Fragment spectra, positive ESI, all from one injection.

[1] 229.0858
{"data": [[229.0854, 1000, "C14H13O3+ precursor"], [175.0385, 205, "C10H7O3+"], [187.0368, 84], [213.0553, 72, "C13H9O3+"], [145.1001, 52, "C11H13+"], [159.0467, 50], [201.0562, 50, "C12H9O3+"], [168.9615, 45], [176.0435, 43], [214.0658, 33]]}
Interpretation: The ion is C14H13O3+. Class: Coumarins and derivatives. Retention time: 138 s.
Candidates, with the chance of each: angenomalin, C=C(C)C1Cc2c(ccc3ccc(=O)oc23)O1 as [M+H]+ 0.15; Marmesin, CC(C)(O)C1Cc2cc3ccc(=O)oc3cc2O1 as [M+H-H2O]+ 0.08; 2-prop-1-en-2-yl-2,3-dihydrofuro[2,3-g]chromen-6-one, C=C(C)C1Cc2cc3oc(=O)ccc3cc2O1 as [M+H]+ 0.06; not listed 0.71

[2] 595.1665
{"data": [[595.1641, 1000, "C27H31O15+ precursor"], [287.0532, 962, "C15H11O6+"], [463.1231, 899, "C22H23O11+"], [343.0778, 842, "C18H15O7+"], [313.0696, 511, "C17H13O6+"], [449.1069, 487, "C21H21O11+"], [337.1052, 396, "C20H17O5+"], [445.1134, 392, "C22H21O10+"], [409.0905, 385], [367.0812, 328, "C20H15O7+"]]}
Interpretation: The ion is C27H31O15+. Retention time: 145 s.

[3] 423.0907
{"data": [[423.0894, 1000, "C17H20NaO11+ precursor"], [379.1007, 188, "C16H20NaO9+"], [227.0538, 61], [271.0447, 59, "C11H11O8+"], [242.1192, 56], [188.0695, 44], [337.0855, 33], [380.1039, 29], [260.1313, 28], [153.0535, 23]]}
Interpretation: Likely formula C17H20O11 ([M+Na]+, ion C17H20NaO11+). Retention time: 147 s.

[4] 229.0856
{"data": [[229.0854, 1000, "C14H13O3+ precursor"], [175.0401, 121, "C10H7O3+"], [187.0384, 43, "C11H7O3+"], [214.0614, 41], [159.0415, 38], [213.0518, 28], [201.0553, 28, "C12H9O3+"], [131.0497, 23, "C9H7O+"], [173.0565, 22], [187.0752, 18, "C12H11O2+"]]}
Interpretation: The ion is C14H13O3+. Retention time: 154 s.

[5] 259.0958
{"data": [[259.0962, 1000, "C15H15O4+ precursor"], [229.0500, 152, "C13H9O4+"], [205.0485, 145, "C11H9O4+"], [217.0819, 56], [252.9535, 55], [234.9512, 48], [189.0533, 43, "C11H9O3+"], [217.0477, 43, "C12H9O4+"], [244.0621, 31], [201.0489, 29]]}
Interpretation: The ion is C15H15O4+. Retention time: 195 s.

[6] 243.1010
{"data": [[243.1004, 1000, "C15H15O3+ precursor"], [189.0551, 765, "C11H9O3+"], [131.0488, 355, "C9H7O+"], [201.0522, 308], [159.0414, 185], [209.0598, 141, "C14H9O2+"], [173.0589, 123, "C11H9O2+"], [175.0280, 123], [106.0882, 120], [184.9773, 94]]}
Interpretation: The ion is C15H15O3+. Class: Coumarins and derivatives. Retention time: 214 s.
Candidates, with the chance of each: Auraptenol, C=C(C)C(O)Cc1c(OC)ccc2ccc(=O)oc12 as [M+H-H2O]+ 0.18; Isomeranzin, COc1ccc2ccc(=O)oc2c1CC(=O)C(C)C as [M+H-H2O]+ 0.04; Meranzin, COc1ccc2ccc(=O)oc2c1CC(O)C(C)(C)O as [M+H-2H2O]+ 0.04; not listed 0.74

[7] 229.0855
{"data": [[229.0860, 1000, "C14H13O3+ precursor"], [175.0390, 117, "C10H7O3+"], [187.0376, 32, "C11H7O3+"], [213.0550, 28, "C13H9O3+"], [159.0410, 24], [214.0570, 21], [187.0710, 20], [129.0731, 18], [159.0798, 16, "C11H11O+"], [208.0634, 16]]}
Interpretation: The ion is C14H13O3+. Retention time: 221 s.

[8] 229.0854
{"data": [[229.0853, 1000, "C14H13O3+ precursor"], [175.0374, 116, "C10H7O3+"], [187.0370, 77], [159.0436, 48, "C10H7O2+"], [211.0715, 32], [213.0541, 30, "C13H9O3+"], [214.0638, 30], [201.0534, 22, "C12H9O3+"], [131.0472, 20], [173.0930, 20]]}
Interpretation: Likely formula C14H12O3 ([M+H]+, ion C14H13O3+). Retention time: 237 s.
Candidates for C14H12O3 [M+H]+, with the chance of each: Seselin, CC1(C)C=Cc2c(ccc3ccc(=O)oc23)O1 0.18; Xanthyletin, CC1(C)C=Cc2cc3ccc(=O)oc3cc2O1 0.11; not listed 0.71

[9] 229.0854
{"data": [[229.0854, 1000, "C14H13O3+ precursor"], [175.0402, 119, "C10H7O3+"], [187.0399, 60, "C11H7O3+"], [214.0622, 34], [213.0560, 29, "C13H9O3+"], [208.0649, 25], [176.0408, 24], [201.0551, 21, "C12H9O3+"], [131.0507, 20], [187.0740, 19, "C12H11O2+"]]}
Interpretation: The ion is C14H13O3+. Class: Coumarins and derivatives. Retention time: 238 s.

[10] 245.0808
{"data": [[245.0795, 1000, "C14H13O4+ precursor"], [203.0318, 98, "C11H7O4+"], [147.0428, 93, "C9H7O2+"], [191.0324, 57, "C10H7O4+"], [189.0520, 47], [217.0825, 47], [203.0699, 36, "C12H11O3+"], [175.0379, 26, "C10H7O3+"], [159.0427, 26, "C10H7O2+"], [192.0413, 22]]}
Interpretation: Likely formula C14H12O4 ([M+H]+, ion C14H13O4+). Class: Coumarins and derivatives. Retention time: 274 s.

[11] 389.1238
{"data": [[359.0762, 1000, "C18H15O8+"], [389.1215, 850, "C20H21O8+ precursor"], [374.0962, 162], [360.0747, 128], [344.0476, 90], [211.0297, 77], [290.8941, 63], [367.1982, 46], [183.0270, 44, "C8H7O5+"], [379.1335, 44]]}
Interpretation: Likely formula C20H20O8 ([M+H]+, ion C20H21O8+). Retention time: 274 s.
Candidates for C20H20O8 [M+H]+, with the chance of each: 5-Demethylnobiletin, COc1ccc(-c2cc(=O)c3c(O)c(OC)c(OC)c(OC)c3o2)cc1OC 0.06; 3'-Demethylnobiletin, COc1ccc(-c2cc(=O)c3c(OC)c(OC)c(OC)c(OC)c3o2)cc1O 0.04; 4'-hydroxy-3',5,6,7,8-pentamethoxyflavone, COc1cc(-c2cc(=O)c3c(OC)c(OC)c(OC)c(OC)c3o2)ccc1O 0.04; not listed 0.86

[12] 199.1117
{"data": [[199.1105, 1000, "C14H15O+ precursor"], [157.0643, 253, "C11H9O+"], [171.0804, 153, "C12H11O+"], [184.0875, 113], [129.0700, 95, "C10H9+"], [174.9734, 92], [158.0720, 56], [156.0909, 45], [170.0754, 42], [171.1166, 40, "C13H15+"]]}
Interpretation: The ion is C14H15O+. Retention time: 276 s.

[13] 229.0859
{"data": [[229.0855, 1000, "C14H13O3+ precursor"], [175.0384, 220, "C10H7O3+"], [187.0395, 90, "C11H7O3+"], [159.0457, 58], [147.0434, 53, "C9H7O2+"], [187.0756, 34, "C12H11O2+"], [131.0504, 32, "C9H7O+"], [176.0419, 31], [201.0562, 26, "C12H9O3+"], [211.0772, 26]]}
Interpretation: The ion is C14H13O3+. Class: Coumarins and derivatives. Retention time: 281 s.

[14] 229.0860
{"data": [[229.0858, 1000, "C14H13O3+ precursor"], [175.0387, 161, "C10H7O3+"], [187.0392, 87, "C11H7O3+"], [159.0453, 37, "C10H7O2+"], [131.0494, 33, "C9H7O+"], [147.0435, 29, "C9H7O2+"], [213.0549, 22, "C13H9O3+"], [214.0613, 21], [201.0524, 20], [187.0756, 17, "C12H11O2+"]]}
Interpretation: The ion is C14H13O3+. Retention time: 282 s.

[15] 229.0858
{"data": [[229.0853, 1000, "C14H13O3+ precursor"], [175.0392, 184, "C10H7O3+"], [159.0436, 62, "C10H7O2+"], [187.0379, 57, "C11H7O3+"], [147.0440, 33, "C9H7O2+"], [214.0626, 22], [201.0538, 22, "C12H9O3+"], [213.0541, 17, "C13H9O3+"], [201.0929, 17], [173.0557, 15]]}
Interpretation: The ion is C14H13O3+. Retention time: 284 s.

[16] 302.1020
{"data": [[302.1020, 1000, "C16H16NO5+ precursor"], [287.0784, 819], [244.0600, 150, "C13H10NO4+"], [288.0836, 132], [272.0540, 110, "C14H10NO5+"], [286.0681, 63, "C15H12NO5+"], [230.0796, 38, "C13H12NO3+"], [258.0775, 34, "C14H12NO4+"], [257.0667, 25]]}
Interpretation: Likely formula C16H15NO5 ([M+H]+, ion C16H16NO5+). Retention time: 293 s.
Candidates for C16H15NO5 [M+H]+, with the chance of each: Citpressine I, COc1cc(O)c2c(=O)c3ccc(O)c(OC)c3n(C)c2c1 0.32; grandisine I, COc1cc(O)c2c(=O)c3ccc(OC)c(O)c3n(C)c2c1 0.09; not listed 0.59

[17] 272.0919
{"data": [[272.0910, 1000, "C15H14NO4+ precursor"], [257.0679, 554], [229.0707, 126], [214.0497, 84, "C12H8NO3+"], [258.0738, 63], [186.0543, 57, "C11H8NO2+"], [200.0725, 44], [226.0866, 34, "C14H12NO2+"], [233.8941, 34], [199.0617, 31]]}
Interpretation: Likely formula C15H13NO4 ([M+H]+, ion C15H14NO4+). Retention time: 297 s.
Candidates for C15H13NO4 [M+H]+, with the chance of each: 6,8-dimethoxy-3-methyl-9H-carbazole-1,4-dione, COc1cc(OC)c2[nH]c3c(c2c1)C(=O)C(C)=CC3=O 0.10; 5,7-dimethoxy-3-methyl-9H-carbazole-1,4-dione, COc1cc(OC)c2c3c([nH]c2c1)C(=O)C=C(C)C3=O 0.07; 3,6-dimethoxy-2-methyl-9H-carbazole-1,4-dione, COC1=C(C)C(=O)c2[nH]c3ccc(OC)cc3c2C1=O 0.04; 8-hydroxy-3,7-dimethoxy-4-methylindeno[1,2-b]pyridin-5-one, COc1cc2c(cc1O)-c1ncc(OC)c(C)c1C2=O 0.03; not listed 0.76

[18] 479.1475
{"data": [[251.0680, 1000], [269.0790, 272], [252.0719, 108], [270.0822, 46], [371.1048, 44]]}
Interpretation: The ion is C28H24NaO6+. Retention time: 324 s.

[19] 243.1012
{"data": [[243.1009, 1000, "C15H15O3+ precursor"], [189.0530, 727, "C11H9O3+"], [201.0548, 177, "C12H9O3+"], [131.0491, 157, "C9H7O+"], [241.1026, 118], [229.0868, 115, "C14H13O3+"], [219.0557, 88], [177.0434, 86], [201.1700, 84], [141.0667, 71]]}
Interpretation: The ion is C15H15O3+. Class: Coumarins and derivatives. Retention time: 325 s.

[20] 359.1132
{"data": [[359.1145, 1000, "C19H19O7+ precursor"], [298.0832, 217], [326.0788, 184], [344.0885, 116], [343.0796, 71, "C18H15O7+"], [162.0685, 58], [328.0531, 41], [252.0743, 33], [328.3936, 33], [299.0486, 29]]}
Interpretation: Likely formula C19H18O7 ([M+H]+, ion C19H19O7+). Class: Flavonoids. Retention time: 337 s.
Candidates for C19H18O7 [M+H]+, with the chance of each: COc1cc(OC)c2c(=O)c(O)c(-c3ccc(OC)c(OC)c3)oc2c1 0.18; 2-(4-hydroxy-3-methoxyphenyl)-3,6,7-trimethoxychromen-4-one, COc1cc(-c2oc3cc(OC)c(OC)cc3c(=O)c2OC)ccc1O 0.04; not listed 0.78

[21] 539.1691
{"data": [[281.0776, 1000, "C15H14NaO4+"], [299.0889, 256], [282.0826, 242], [300.0937, 35], [454.9401, 35], [507.5021, 33], [322.1031, 32]]}
Interpretation: The ion is C30H28NaO8+. Retention time: 348 s.

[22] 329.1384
{"data": [[245.0807, 1000, "C14H13O4+"], [227.0707, 576, "C14H11O3+"], [329.1393, 562, "C19H21O5+ precursor"], [175.0392, 222, "C10H7O3+"], [217.0867, 102, "C13H13O3+"], [246.0833, 99], [327.1570, 95], [149.0585, 74, "C9H9O2+"], [228.0767, 69], [271.0956, 67, "C16H15O4+"]]}
Interpretation: The ion is C19H21O5+. Class: Coumarins and derivatives. Retention time: 354 s.
Candidates for C19H22O6 [M+H-H2O]+, with the chance of each: CC(C)CC(=O)OC1C(O)c2c(ccc3ccc(=O)oc23)OC1(C)C 0.13; not listed 0.87

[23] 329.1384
{"data": [[245.0813, 1000, "C14H13O4+"], [329.1391, 636, "C19H21O5+ precursor"], [227.0694, 519, "C14H11O3+"], [175.0381, 227, "C10H7O3+"], [85.0655, 210, "C5H9O+"], [246.0836, 138], [327.1581, 84], [228.0738, 61], [325.1065, 52], [217.0871, 48, "C13H13O3+"]]}
Interpretation: The ion is C19H21O5+. Class: Coumarins and derivatives. Retention time: 355 s.
Candidates for C19H22O6 [M+H-H2O]+, with the chance of each: CC(C)CC(=O)OC1C(O)c2c(ccc3ccc(=O)oc23)OC1(C)C 0.13; not listed 0.87

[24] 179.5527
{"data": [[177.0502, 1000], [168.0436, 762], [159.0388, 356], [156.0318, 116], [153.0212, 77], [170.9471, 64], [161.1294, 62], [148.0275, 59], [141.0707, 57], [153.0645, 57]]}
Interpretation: Not annotated. Retention time: 363 s.

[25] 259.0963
{"data": [[259.0969, 1000, "C15H15O4+ precursor"], [189.0554, 161, "C11H9O3+"], [229.0511, 120, "C13H9O4+"], [217.0482, 118, "C12H9O4+"], [205.0491, 112, "C11H9O4+"], [215.0302, 70], [217.0851, 69, "C13H13O3+"], [245.1130, 67], [202.0849, 65], [201.0544, 61, "C12H9O3+"]]}
Interpretation: The ion is C15H15O4+. Retention time: 379 s.

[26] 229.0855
{"data": [[229.0852, 1000, "C14H13O3+ precursor"], [175.0379, 112, "C10H7O3+"], [187.0415, 71], [131.0480, 31, "C9H7O+"], [187.0757, 28, "C12H11O2+"], [176.0470, 25], [186.0681, 25], [214.0605, 23], [159.0463, 22], [201.0586, 20]]}
Interpretation: The ion is C14H13O3+. Class: Coumarins and derivatives. Retention time: 390 s.

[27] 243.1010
{"data": [[243.1016, 1000, "C15H15O3+ precursor"], [189.0541, 893, "C11H9O3+"], [173.0602, 208, "C11H9O2+"], [201.0581, 186], [187.0434, 176], [159.0449, 168, "C10H7O2+"], [158.8159, 161], [132.0537, 140], [211.0770, 136, "C14H11O2+"], [137.0566, 122]]}
Interpretation: The ion is C15H15O3+. Retention time: 393 s.
Candidates, with the chance of each: Auraptenol, C=C(C)C(O)Cc1c(OC)ccc2ccc(=O)oc12 as [M+H-H2O]+ 0.21; Meranzin, COc1ccc2ccc(=O)oc2c1CC(O)C(C)(C)O as [M+H-2H2O]+ 0.03; not listed 0.76

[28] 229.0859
{"data": [[229.0851, 1000, "C14H13O3+ precursor"], [175.0390, 168, "C10H7O3+"], [213.0537, 81, "C13H9O3+"], [214.0626, 58], [131.0500, 57, "C9H7O+"], [201.0524, 49], [185.0591, 46, "C12H9O2+"], [187.0439, 43], [115.0540, 39, "C9H7+"], [171.0442, 37, "C11H7O2+"]]}
Interpretation: Likely formula C14H12O3 ([M+H]+, ion C14H13O3+). Retention time: 452 s.
Candidates for C14H12O3 [M+H]+, with the chance of each: angenomalin, C=C(C)C1Cc2c(ccc3ccc(=O)oc23)O1 0.07; Xanthyletin, CC1(C)C=Cc2cc3ccc(=O)oc3cc2O1 0.06; Seselin, CC1(C)C=Cc2c(ccc3ccc(=O)oc23)O1 0.03; not listed 0.84

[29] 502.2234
{"data": [[189.0545, 1000, "C11H9O3+"], [485.1975, 581, "C30H29O6+"], [265.0836, 373, "C17H13O3+"], [486.2001, 197], [283.1345, 186, "C18H19O3+"], [203.0694, 162, "C12H11O3+"], [131.0472, 128], [190.0583, 94], [377.0995, 84, "C22H17O6+"], [255.1012, 83, "C16H15O3+"]]}
Interpretation: Likely formula C30H28O6 ([M+NH4]+, ion C30H32NO6+). Class: Coumarins and derivatives. Retention time: 466 s.

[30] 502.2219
{"data": [[189.0540, 1000, "C11H9O3+"], [485.1953, 715, "C30H29O6+"], [265.0828, 530], [203.0693, 283, "C12H11O3+"], [486.1990, 179], [271.0817, 127], [131.0475, 105], [283.1337, 105, "C18H19O3+"], [255.0999, 94, "C16H15O3+"], [229.0880, 86]]}
Interpretation: Likely formula C30H28O6 ([M+NH4]+, ion C30H32NO6+). Class: Coumarins and derivatives. Retention time: 468 s.

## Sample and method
Species: Citrus sinensis
MS platform: maXis 4G
Preparation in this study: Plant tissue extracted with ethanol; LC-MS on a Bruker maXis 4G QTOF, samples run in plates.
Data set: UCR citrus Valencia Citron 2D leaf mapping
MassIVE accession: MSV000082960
